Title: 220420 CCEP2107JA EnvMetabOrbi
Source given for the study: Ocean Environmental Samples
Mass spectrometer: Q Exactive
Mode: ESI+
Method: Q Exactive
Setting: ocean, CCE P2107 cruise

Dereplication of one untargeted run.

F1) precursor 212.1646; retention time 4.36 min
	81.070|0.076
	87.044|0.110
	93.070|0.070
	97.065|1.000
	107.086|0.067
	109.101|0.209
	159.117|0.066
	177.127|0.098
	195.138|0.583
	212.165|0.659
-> The ion is C12H22NO2+.

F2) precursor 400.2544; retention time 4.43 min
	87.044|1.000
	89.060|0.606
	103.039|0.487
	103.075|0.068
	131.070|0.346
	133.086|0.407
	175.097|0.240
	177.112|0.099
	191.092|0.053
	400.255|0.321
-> Ion C17H38NO9+, likely [M+NH4]+ of C17H34O9; structure open.

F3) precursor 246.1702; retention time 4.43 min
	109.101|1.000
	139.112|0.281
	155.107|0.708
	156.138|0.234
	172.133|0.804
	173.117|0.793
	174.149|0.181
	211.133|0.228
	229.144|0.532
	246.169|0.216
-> The ion is C12H24NO4+.

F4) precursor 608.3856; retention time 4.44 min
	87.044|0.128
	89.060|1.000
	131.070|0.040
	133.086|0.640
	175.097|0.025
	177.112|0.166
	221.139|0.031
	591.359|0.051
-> C26H54O14, [M+NH4]+: HO-PEG13-OH or an isomer (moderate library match). OCCOCCOCCOCCOCCOCCOCCOCCOCCOCCOCCOCCOCCO

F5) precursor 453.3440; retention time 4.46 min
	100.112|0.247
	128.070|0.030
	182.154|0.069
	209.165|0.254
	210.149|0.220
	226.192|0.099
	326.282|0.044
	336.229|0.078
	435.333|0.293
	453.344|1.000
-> The ion is C24H45N4O4+.

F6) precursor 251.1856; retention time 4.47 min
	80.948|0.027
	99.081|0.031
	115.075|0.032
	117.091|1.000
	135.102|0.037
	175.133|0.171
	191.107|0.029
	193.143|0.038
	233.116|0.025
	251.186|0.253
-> Ion C12H27O5+, likely [M+H]+ of C12H26O5; structure open.
Ranked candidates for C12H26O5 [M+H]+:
- CC(O)COCC(C)OC(C)COCC(C)O (29%)
- Tetrapropylene glycol, CC(O)COC(C)COC(C)COC(C)CO (18%)
- CC(O)COC(C)COCC(C)OCC(C)O (17%)
- 1-[2-[2-(2-hydroxypropoxy)propoxy]propoxy]propan-2-ol, CC(O)COCC(C)OCC(C)OCC(C)O (9%)
- 3-[3-[3-(3-hydroxypropoxy)propoxy]propoxy]propan-1-ol, OCCCOCCCOCCCOCCCO (9%)
- not listed (18%)

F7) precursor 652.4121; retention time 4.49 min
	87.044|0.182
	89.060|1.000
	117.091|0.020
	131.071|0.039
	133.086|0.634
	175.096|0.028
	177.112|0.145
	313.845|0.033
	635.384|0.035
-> [M+NH4]+ of C28H58O15. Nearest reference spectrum HO-PEG14-OH, OCCOCCOCCOCCOCCOCCOCCOCCOCCOCCOCCOCCOCCOCCO; the fit is partial, so an isomer is as likely.

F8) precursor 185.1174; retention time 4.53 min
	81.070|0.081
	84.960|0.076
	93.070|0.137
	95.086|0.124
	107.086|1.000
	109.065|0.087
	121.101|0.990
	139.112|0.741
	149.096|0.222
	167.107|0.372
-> The ion is C10H17O3+.

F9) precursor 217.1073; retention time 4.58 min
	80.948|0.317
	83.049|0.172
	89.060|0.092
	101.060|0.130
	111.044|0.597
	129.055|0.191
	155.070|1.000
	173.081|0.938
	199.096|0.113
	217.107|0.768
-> The ion is C10H17O5+.

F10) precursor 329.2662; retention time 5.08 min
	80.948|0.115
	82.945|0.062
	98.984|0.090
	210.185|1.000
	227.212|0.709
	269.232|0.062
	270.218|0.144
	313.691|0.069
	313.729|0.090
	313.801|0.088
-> Not annotated.

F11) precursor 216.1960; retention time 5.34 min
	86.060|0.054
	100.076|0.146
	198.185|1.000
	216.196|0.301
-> Ion C12H26NO2+, likely [M+H]+ of C12H25NO2; structure open.

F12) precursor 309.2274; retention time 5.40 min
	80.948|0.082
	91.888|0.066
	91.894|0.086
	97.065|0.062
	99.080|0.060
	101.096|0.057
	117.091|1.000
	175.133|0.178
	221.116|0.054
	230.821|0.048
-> Ion C15H33O6+, likely [M+H]+ of C15H32O6; structure open.
Ranked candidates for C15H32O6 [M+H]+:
- PPG (5), CC(O)COC(C)COC(C)COC(C)COC(C)CO (19%)
- OCCCOCCCOCCCOCCCOCCCO (10%)
- CC(O)COCC(C)OC(C)COCC(C)OC(C)CO (8%)
- CC(O)COC(C)COCC(C)OCC(C)OCC(C)O (5%)
- CC(O)COCC(C)OCC(C)OCC(C)OCC(C)O (in silico) (3%)
- not listed (55%)
